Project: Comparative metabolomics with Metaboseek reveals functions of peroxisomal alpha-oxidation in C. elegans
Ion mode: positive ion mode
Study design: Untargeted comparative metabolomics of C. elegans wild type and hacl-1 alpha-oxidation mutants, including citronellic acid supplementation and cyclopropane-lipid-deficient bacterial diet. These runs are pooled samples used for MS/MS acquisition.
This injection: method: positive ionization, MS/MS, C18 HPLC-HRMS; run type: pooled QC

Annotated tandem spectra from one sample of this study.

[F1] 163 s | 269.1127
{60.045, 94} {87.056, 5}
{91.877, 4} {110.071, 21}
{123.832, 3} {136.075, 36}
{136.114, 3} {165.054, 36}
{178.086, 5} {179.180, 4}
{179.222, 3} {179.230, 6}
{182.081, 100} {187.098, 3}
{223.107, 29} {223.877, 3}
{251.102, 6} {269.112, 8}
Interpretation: Putatively Ser-Tyr (C12H16N2O5, [M+H]+): C(c1ccc(O)cc1)C(NC(=O)C(N)CO)C(=O)O. Belongs to Organic acids and derivatives > Carboxylic acids and derivatives.
Peak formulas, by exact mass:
- 60.045 C2H6NO+
- 87.056 C3H7N2O+
- 136.075 C8H10NO+ tyrosine immonium
- 165.054 C9H9O3+ (*C(Cc1ccc(O)cc1)C(=O)O)
- 178.086 C10H12NO2+
- 182.081 C9H12NO3+ (*NC(Cc1ccc(O)cc1)C(=O)O)
- 223.107 C11H15N2O3+
- 251.102 C12H15N2O4+
- 269.112 precursor

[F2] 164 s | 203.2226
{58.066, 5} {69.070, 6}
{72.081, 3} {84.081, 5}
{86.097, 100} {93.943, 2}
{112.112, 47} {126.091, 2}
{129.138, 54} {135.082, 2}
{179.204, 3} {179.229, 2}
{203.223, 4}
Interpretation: Likely formula C10H26N4 ([M+H]+, ion C10H27N4+). Likely class: Organonitrogen compounds. (p = 0.99).
Peak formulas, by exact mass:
- 58.066 C3H8N+
- 69.070 C5H9+
- 84.081 C5H10N+
- 86.097 C5H12N+
- 129.138 C7H17N2+
- 203.223 precursor
Candidates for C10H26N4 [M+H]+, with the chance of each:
- Spermine, NCCCNCCCCNCCCN: 0.17
- something else: 0.83

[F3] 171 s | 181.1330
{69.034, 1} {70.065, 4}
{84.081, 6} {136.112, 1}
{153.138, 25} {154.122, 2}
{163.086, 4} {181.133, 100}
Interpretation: Ion formula C10H17N2O+; adduct and structure open. (p = 1.00).
Peak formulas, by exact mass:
- 69.034 C4H5O+
- 70.065 C4H8N+
- 84.081 C5H10N+
- 153.138 C9H17N2+
- 154.122 C9H16NO+
- 181.133 precursor

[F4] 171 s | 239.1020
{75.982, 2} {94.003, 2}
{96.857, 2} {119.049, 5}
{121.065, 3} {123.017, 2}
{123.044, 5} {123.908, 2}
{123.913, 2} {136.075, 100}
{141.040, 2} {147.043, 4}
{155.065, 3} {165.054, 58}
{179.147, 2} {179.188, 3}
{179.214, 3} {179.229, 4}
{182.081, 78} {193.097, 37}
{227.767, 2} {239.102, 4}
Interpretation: [M+H]+ of Gly-Tyr (C11H14N2O4); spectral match. NCC(=O)NC(Cc1ccc(O)cc1)C(=O)O Regioisomers cannot be ruled out by MS2.
Peak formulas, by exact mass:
- 119.049 C8H7O+
- 123.044 C7H7O2+
- 136.075 C8H10NO+ tyrosine immonium
- 147.043 C9H7O2+
- 165.054 C9H9O3+ (*C(Cc1ccc(O)cc1)C(=O)O)
- 182.081 C9H12NO3+ (*NC(Cc1ccc(O)cc1)C(=O)O)
- 193.097 C10H13N2O2+
- 239.102 precursor

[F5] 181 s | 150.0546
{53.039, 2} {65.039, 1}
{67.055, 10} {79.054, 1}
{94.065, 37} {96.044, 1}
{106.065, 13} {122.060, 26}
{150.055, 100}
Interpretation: Ion formula C8H8NO2+; adduct and structure open. Likely class: Pyridines and derivatives. (p = 1.00).
Peak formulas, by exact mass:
- 53.039 C4H5+
- 67.055 C5H7+
- 94.065 C6H8N+
- 106.065 C7H8N+
- 122.060 C7H8NO+
- 150.055 precursor
Candidates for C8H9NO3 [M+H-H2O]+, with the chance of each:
- Pyridoxal, Cc1ncc(CO)c(C=O)c1O: 0.30
- something else: 0.70

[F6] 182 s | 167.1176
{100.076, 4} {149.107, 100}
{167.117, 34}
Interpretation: Likely formula C9H14N2O ([M+H]+, ion C9H15N2O+). (p = 0.91).
Peak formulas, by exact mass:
- 149.107 C9H13N2+
- 167.117 precursor

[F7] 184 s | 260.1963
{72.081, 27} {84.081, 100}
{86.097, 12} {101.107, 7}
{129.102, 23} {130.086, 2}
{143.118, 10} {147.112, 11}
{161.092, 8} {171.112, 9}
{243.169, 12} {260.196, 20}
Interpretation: C12H25N3O3, [M+H]+: H-Lys-Leu-OH or an isomer (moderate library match). CC(C)CC(NC(=O)C(N)CCCCN)C(=O)O Alternative with the same formula: Lysyl-Isoleucine (CCC(C)C(NC(=O)C(N)CCCCN)C(=O)O).
Peak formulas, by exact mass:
- 84.081 C5H10N+
- 86.097 C5H12N+
- 101.107 C5H13N2+
- 129.102 C6H13N2O+
- 130.086 C6H12NO2+
- 147.112 C6H15N2O2+
- 243.169 C12H23N2O3+
- 260.196 precursor

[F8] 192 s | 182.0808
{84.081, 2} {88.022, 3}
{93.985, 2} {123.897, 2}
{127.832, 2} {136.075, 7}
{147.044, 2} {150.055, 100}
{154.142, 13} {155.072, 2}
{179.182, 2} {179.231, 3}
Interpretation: Likely formula C9H11NO3 ([M+H]+, ion C9H12NO3+). (p = 0.98).
Peak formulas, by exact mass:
- 136.075 C8H10NO+
- 150.055 C8H8NO2+

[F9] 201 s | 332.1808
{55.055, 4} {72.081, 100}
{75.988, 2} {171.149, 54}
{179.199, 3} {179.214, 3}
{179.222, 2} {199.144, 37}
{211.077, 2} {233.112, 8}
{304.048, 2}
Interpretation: Likely formula C14H25N3O6 ([M+H]+, ion C14H26N3O6+). (p = 0.99).
Peak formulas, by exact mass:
- 55.055 C4H7+
- 72.081 C4H10N+
- 171.149 C9H19N2O+
- 199.144 C10H19N2O2+
- 233.112 C9H17N2O5+
Candidates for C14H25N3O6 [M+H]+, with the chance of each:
- Val-Val-Asp, CC(C)C(N)C(=O)NC(C(=O)NC(CC(=O)O)C(=O)O)C(C)C: 0.48
- something else: 0.52

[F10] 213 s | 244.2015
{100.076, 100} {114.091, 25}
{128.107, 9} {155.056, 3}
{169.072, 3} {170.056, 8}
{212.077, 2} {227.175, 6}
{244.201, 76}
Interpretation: Likely formula C12H25N3O2 ([M+H]+, ion C12H26N3O2+). Likely class: Carboxylic acids and derivatives. (p = 0.94).
Peak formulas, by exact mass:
- 100.076 C5H10NO+
- 114.091 C6H12NO+
- 128.107 C7H14NO+
- 227.175 C12H23N2O2+
- 244.201 precursor
Candidates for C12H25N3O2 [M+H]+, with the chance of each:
- CCC(=O)NCCCCNCCCNC(C)=O (in silico): 0.11
- CCC(=O)NCCCNCCCCNC(C)=O (in silico): 0.05
- something else: 0.84

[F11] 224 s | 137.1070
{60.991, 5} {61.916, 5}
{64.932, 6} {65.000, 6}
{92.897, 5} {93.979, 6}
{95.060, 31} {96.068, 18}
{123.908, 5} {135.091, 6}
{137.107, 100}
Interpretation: Likely formula C8H12N2 ([M+H]+, ion C8H13N2+). (p = 0.99).
Peak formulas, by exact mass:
- 95.060 C5H7N2+
- 137.107 precursor
Candidates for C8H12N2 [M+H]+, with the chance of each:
- 2-Isopropyl-5-methylpyrazine, Cc1cnc(C(C)C)cn1: 0.49
- something else: 0.51

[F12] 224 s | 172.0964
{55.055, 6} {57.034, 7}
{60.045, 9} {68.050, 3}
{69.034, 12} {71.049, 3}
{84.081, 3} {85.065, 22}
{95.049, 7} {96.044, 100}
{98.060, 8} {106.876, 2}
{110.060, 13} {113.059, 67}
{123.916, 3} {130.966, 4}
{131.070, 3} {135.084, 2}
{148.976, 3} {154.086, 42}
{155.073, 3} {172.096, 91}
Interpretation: Ion formula C8H14NO3+; adduct and structure open. (p = 0.99).
Peak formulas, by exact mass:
- 55.055 C4H7+
- 57.034 C3H5O+
- 60.045 C2H6NO+
- 69.034 C4H5O+
- 85.065 C5H9O+
- 95.049 C6H7O+
- 96.044 C5H6NO+
- 98.060 C5H8NO+
- 110.060 C6H8NO+
- 113.059 C6H9O2+
- 154.086 C8H12NO2+
- 172.096 precursor

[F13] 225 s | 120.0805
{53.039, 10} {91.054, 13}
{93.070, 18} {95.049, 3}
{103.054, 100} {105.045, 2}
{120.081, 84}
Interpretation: Ion formula C8H10N+; adduct and structure open. (p = 1.00).
Peak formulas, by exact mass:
- 53.039 C4H5+
- 91.054 C7H7+
- 93.070 C7H9+
- 103.054 C8H7+
- 120.081 precursor

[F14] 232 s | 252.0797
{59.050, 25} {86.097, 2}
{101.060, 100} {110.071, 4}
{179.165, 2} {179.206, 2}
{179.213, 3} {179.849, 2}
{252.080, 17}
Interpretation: Unknown.

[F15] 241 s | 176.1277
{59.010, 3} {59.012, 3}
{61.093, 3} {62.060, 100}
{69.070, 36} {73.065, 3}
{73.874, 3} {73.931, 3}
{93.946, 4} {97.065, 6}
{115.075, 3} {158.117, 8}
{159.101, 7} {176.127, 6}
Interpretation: Likely formula C8H17NO3 ([M+H]+, ion C8H18NO3+). (p = 0.94).
Peak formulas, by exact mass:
- 62.060 C2H8NO+
- 69.070 C5H9+
- 97.065 C6H9O+
- 158.117 C8H16NO2+
- 159.101 C8H15O3+
- 176.127 precursor

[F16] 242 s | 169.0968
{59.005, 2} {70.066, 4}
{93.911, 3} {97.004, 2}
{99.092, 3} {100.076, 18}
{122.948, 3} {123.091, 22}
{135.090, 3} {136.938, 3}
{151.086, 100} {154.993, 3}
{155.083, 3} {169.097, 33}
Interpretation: Likely formula C8H12N2O2 ([M+H]+, ion C8H13N2O2+). (p = 0.99).
Peak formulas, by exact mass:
- 100.076 C5H10NO+
- 123.091 C7H11N2+
- 151.086 C8H11N2O+
- 169.097 precursor
Candidates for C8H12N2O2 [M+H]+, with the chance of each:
- 2-butyl-1H-imidazole-5-carboxylic acid, CCCCc1ncc(C(=O)O)[nH]1: 0.13
- 4-hydroxy-3-propyl-1,2-dihydrodiazepin-5-one, CCCC1=C(O)C(=O)C=CNN1: 0.05
- something else: 0.82

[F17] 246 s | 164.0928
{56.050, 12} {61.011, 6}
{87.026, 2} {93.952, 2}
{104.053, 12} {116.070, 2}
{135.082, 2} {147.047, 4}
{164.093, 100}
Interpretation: No confident match or formula.

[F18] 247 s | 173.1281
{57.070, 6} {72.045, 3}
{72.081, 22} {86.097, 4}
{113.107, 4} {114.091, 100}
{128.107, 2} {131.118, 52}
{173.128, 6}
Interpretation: [M+H]+ of N-(4-acetamidobutyl)acetamide (C8H16N2O2); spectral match. C(CCNC(C)=O)CNC(C)=O.
Peak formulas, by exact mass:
- 72.045 C3H6NO+
- 72.081 C4H10N+
- 113.107 C6H13N2+
- 114.091 C6H12NO+ (*CCCCNC(C)=O)
- 131.118 C6H15N2O+
- 173.128 precursor

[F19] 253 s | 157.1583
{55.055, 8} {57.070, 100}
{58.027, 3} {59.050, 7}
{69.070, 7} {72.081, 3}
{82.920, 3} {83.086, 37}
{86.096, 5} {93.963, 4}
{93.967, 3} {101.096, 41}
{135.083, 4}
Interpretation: Likely formula C10H20O ([M+H]+, ion C10H21O+). (p = 0.90).
Peak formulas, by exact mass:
- 55.055 C4H7+
- 57.070 C4H9+
- 59.050 C3H7O+
- 69.070 C5H9+
- 83.086 C6H11+
- 101.096 C6H13O+

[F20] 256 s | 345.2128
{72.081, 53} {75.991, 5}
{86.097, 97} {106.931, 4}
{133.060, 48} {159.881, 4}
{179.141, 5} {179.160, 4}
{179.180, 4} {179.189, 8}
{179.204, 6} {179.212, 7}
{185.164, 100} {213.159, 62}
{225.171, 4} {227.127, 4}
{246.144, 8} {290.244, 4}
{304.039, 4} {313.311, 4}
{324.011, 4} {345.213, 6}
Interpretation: Likely formula C15H28N4O5 ([M+H]+, ion C15H29N4O5+). Likely class: Polypeptides. (p = 0.97).
Peak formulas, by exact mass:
- 72.081 C4H10N+
- 86.097 C5H12N+
- 133.060 C4H9N2O3+
- 185.164 C10H21N2O+
- 213.159 C11H21N2O2+
- 225.171 C11H21N4O+
- 227.127 C12H19O4+
- 246.144 C10H20N3O4+
- 345.213 precursor
Candidates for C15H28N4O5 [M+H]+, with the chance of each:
- Val-Leu-Asn, CC(C)CC(NC(=O)C(N)C(C)C)C(=O)NC(CC(N)=O)C(=O)O: 0.21
- Val-Ile-Asn, CCC(C)C(NC(=O)C(N)C(C)C)C(=O)NC(CC(N)=O)C(=O)O: 0.08
- something else: 0.71

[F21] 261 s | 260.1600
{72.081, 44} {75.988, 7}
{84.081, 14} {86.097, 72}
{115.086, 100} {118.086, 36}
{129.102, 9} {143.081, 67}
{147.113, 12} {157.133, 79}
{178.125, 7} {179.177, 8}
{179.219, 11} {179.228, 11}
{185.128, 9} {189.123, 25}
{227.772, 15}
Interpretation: Likely formula C11H21N3O4 ([M+H]+, ion C11H22N3O4+). (p = 0.96).
Peak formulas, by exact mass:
- 72.081 C4H10N+
- 84.081 C5H10N+
- 86.097 C5H12N+
- 115.086 C5H11N2O+
- 118.086 C5H12NO2+
- 129.102 C6H13N2O+
- 143.081 C6H11N2O2+
- 147.113 C6H15N2O2+
- 157.133 C8H17N2O+
- 185.128 C9H17N2O2+
- 189.123 C8H17N2O3+
Candidates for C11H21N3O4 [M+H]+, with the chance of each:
- Ala-Ala-Val, CC(N)C(=O)NC(C)C(=O)NC(C(=O)O)C(C)C: 0.30
- something else: 0.70

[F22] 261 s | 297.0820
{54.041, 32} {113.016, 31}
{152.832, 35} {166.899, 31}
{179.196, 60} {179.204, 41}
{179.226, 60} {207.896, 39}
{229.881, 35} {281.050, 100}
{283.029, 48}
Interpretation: Unassigned.

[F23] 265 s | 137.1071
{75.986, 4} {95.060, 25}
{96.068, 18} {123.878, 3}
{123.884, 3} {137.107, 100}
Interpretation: Likely formula C8H12N2 ([M+H]+, ion C8H13N2+). (p = 0.93).
Peak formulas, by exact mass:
- 95.060 C5H7N2+
- 137.107 precursor

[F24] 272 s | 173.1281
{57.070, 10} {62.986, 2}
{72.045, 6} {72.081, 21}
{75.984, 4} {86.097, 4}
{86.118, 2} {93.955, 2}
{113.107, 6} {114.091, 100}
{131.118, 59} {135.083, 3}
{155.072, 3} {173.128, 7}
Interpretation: N-(4-acetamidobutyl)acetamide, C8H16N2O2, [M+H]+, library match (level 2). SMILES N(CCCCNC(C)=O)C(C)=O No standard was run, so an isomer is possible. (Carboxylic acids and derivatives).
Peak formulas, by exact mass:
- 72.045 C3H6NO+
- 72.081 C4H10N+
- 113.107 C6H13N2+
- 114.091 C6H12NO+ (*CCCCNC(C)=O)
- 131.118 C6H15N2O+
- 173.128 precursor

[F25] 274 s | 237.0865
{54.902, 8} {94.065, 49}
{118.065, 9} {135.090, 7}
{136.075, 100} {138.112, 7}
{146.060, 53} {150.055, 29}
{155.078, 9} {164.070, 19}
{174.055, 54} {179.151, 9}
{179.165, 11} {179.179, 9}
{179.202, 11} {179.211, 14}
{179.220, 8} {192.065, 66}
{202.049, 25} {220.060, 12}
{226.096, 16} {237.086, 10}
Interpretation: C11H12N2O4, [M+H]+: Formylkynurenine or an isomer (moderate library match). NC(CC(=O)c1ccccc1NC=O)C(=O)O. Belongs to Organooxygen compounds.
Peak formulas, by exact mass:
- 94.065 C6H8N+
- 118.065 C8H8N+
- 136.075 C8H10NO+
- 146.060 C9H8NO+
- 150.055 C8H8NO2+
- 164.070 C9H10NO2+
- 174.055 C10H8NO2+
- 192.065 C10H10NO3+
- 202.049 C11H8NO3+
- 220.060 C11H10NO4+
- 237.086 precursor
